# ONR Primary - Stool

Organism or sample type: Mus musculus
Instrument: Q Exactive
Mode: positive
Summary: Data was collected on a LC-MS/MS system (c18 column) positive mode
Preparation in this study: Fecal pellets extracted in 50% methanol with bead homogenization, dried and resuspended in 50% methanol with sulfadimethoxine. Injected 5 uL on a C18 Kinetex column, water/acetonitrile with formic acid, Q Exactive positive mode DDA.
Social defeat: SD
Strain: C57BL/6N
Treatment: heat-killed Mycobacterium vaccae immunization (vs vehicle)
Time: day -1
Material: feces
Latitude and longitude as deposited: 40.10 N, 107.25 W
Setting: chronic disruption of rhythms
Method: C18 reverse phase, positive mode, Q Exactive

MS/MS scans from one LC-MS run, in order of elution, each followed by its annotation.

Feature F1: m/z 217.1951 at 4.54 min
strong [over 30%]:
217.1951 [C16H25+ precursor]
medium [5 to 30%]:
81.0699 [C6H9+], 95.0854 [C7H11+], 107.0857 [C8H11+], 119.0853 [C9H11+ (loss of C7H14)], 121.1012 [C9H13+ (loss of C7H12)], 133.1013 [C10H13+ (loss of C6H12)], 135.1165 [C10H15+ (loss of C6H10)], 147.1167 [C11H15+ (loss of C5H10)], 161.1327 [C12H17+ (loss of C4H8)]
Interpretation: Ion formula C16H25+; adduct and structure open.

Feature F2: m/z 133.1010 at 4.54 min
strong [over 30%]:
105.0699 [C8H9+ (loss of C2H4)], 133.1011 [C10H13+ precursor]
medium [5 to 30%]:
91.0540 [C7H7+ (loss of C3H6)], 131.0852
weak [up to 5%]:
67.0583, 79.0543, 83.9397, 88.0062, 115.0543
Interpretation: Ion formula C10H13+; adduct and structure open.

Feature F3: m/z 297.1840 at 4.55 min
strong [over 30%]:
145.1012 [C11H13+], 297.1844 [C20H25O2+ precursor]
medium [5 to 30%]:
131.0854 [C10H11+], 157.1013 [C12H13+], 195.1169 [C15H15+], 209.1322 [C16H17+ (loss of C4H8O2)], 211.1478 [C16H19+ (loss of C4H6O2)], 236.1558 [C18H20+•], 251.1792 [C19H23+ (loss of CH2O2)], 282.1608 [C19H22O2+•]
Interpretation: Ion formula C20H25O2+; adduct and structure open. Likely class: Prenol lipids.

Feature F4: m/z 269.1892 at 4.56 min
strong [over 30%]:
269.1896 [C19H25O+ precursor]
medium [5 to 30%]:
59.0497 [C3H7O+], 95.0854 [C7H11+], 155.0861 [C12H11+], 169.1018 [C13H13+], 175.1123 [C12H15O+ (loss of C7H10)], 211.1492, 251.1782
weak [up to 5%]:
81.0702 [C6H9+], 157.1010 [C12H13+]
Interpretation: Ion formula C19H25O+; adduct and structure open. Likely class: Prenol lipids.
Structure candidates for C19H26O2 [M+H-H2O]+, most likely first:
- CC(C)(O)c1ccc2c(c1)C=CC1C(C)(O)CCCC21C (in silico) (0.13)
- other (0.87)

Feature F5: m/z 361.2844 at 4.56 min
strong [over 30%]:
72.0811 [C4H10N+], 344.2585 [C22H34NO2+ (loss of NH3)], 361.2850 [C22H37N2O2+ precursor]
medium [5 to 30%]:
67.0546 [C5H7+], 81.0700 [C6H9+], 147.0804 [C10H11O+], 163.0752 [C10H11O2+], 175.0754 [C11H11O2+], 245.1899 [C17H25O+], 273.1842 [C18H25O2+ (loss of C4H12N2)]
Interpretation: Ion formula C22H37N2O2+; adduct and structure open.

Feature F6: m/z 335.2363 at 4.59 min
strong [over 30%]:
209.1324 [C16H17+], 227.1431 [C16H19O+], 317.2260 [C24H29+ (loss of H2O)], 335.2365 [C24H31O+ precursor]
medium [5 to 30%]:
95.0855 [C7H11+], 157.1012 [C12H13+], 211.1480 [C16H19+], 223.1480 [C17H19+], 235.1481 [C18H19+], 253.1586 [C18H21O+ (loss of C6H10)]
Interpretation: Tentative composition C24H31O+.

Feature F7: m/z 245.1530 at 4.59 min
strong [over 30%]:
145.1012 [C11H13+], 157.1012 [C12H13+ (loss of C4H8O2)], 183.1168 [C14H15+ (loss of C2H6O2)], 185.1324 [C14H17+ (loss of C2H4O2)], 199.1481 [C15H19+ (loss of CH2O2)]
medium [5 to 30%]:
101.0597 [C5H9O2+], 119.0855 [C9H11+], 209.1324 [C16H17+ (loss of 2 H2O)], 227.1431 [C16H19O+ (loss of H2O)], 245.1535 [C16H21O2+ precursor]
Interpretation: Ion formula C16H21O2+; adduct and structure open.

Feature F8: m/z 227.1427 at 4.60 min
strong [over 30%]:
209.1325 [C16H17+ (loss of H2O)], 227.1431 [C16H19O+ precursor]
medium [5 to 30%]:
155.0856 [C12H11+ (loss of C4H8O)], 157.1012 [C12H13+ (loss of C4H6O)], 171.1168 [C13H15+ (loss of C3H4O)], 183.1167 [C14H15+ (loss of C2H4O)], 185.0960 [C13H13O+ (loss of C3H6)], 185.1325 [C14H17+ (loss of C2H2O)], 194.1089 [C15H14+•], 199.1480 [C15H19+ (loss of CO)]
Interpretation: Ion formula C16H19O+; adduct and structure open.

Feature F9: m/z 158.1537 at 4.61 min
strong [over 30%]:
102.0913 [C5H12NO+ (loss of C4H8)], 158.1539 [C9H20NO+ precursor]
medium [5 to 30%]:
57.0703 [C4H9+]
weak [up to 5%]:
105.0698, 116.1069, 117.0698, 129.0694, 131.0855, 143.0802, 144.0935
Interpretation: Ion C9H20NO+, likely [M+H]+ of C9H19NO; structure open.

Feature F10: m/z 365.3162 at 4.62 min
strong [over 30%]:
72.0810 [C4H10N+], 348.2898 [C22H38NO2+ (loss of NH3)], 365.3162 [C22H41N2O2+ precursor]
medium [5 to 30%]:
67.0545 [C5H7+], 70.0654 [C4H8N+], 81.0700 [C6H9+], 93.0700 [C7H9+], 95.0854 [C7H11+], 121.1009 [C9H13+]
weak [up to 5%]:
119.0856 [C9H11+]
Interpretation: Ion formula C22H41N2O2+; adduct and structure open.

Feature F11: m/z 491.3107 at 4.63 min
strong [over 30%]:
84.0808 [C5H10N+], 130.0862 [C6H12NO2+], 255.1699 [C13H23N2O3+], 473.3008 [C27H41N2O5+ (loss of H2O)]
medium [5 to 30%]:
128.0704 [C6H10NO2+], 128.1067 [C7H14NO+], 166.1588 [C11H20N+], 183.1852 [C11H23N2+], 327.1954 [C21H27O3+], 491.3092 [C27H43N2O6+ precursor]
Interpretation: Tentative composition C27H43N2O6+.

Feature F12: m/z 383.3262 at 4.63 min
strong [over 30%]:
72.0810 [C4H10N+], 348.2902 [C22H38NO2+ (loss of H2O + NH3)], 365.3160 [C22H41N2O2+ (loss of H2O)]
medium [5 to 30%]:
67.0545 [C5H7+], 70.0654 [C4H8N+], 95.0855 [C7H11+], 109.1013 [C8H13+], 349.2935, 366.3215, 383.3251 [C22H43N2O3+ precursor]
Interpretation: Ion C22H43N2O3+, likely [M+H]+ of C22H42N2O3; structure open.
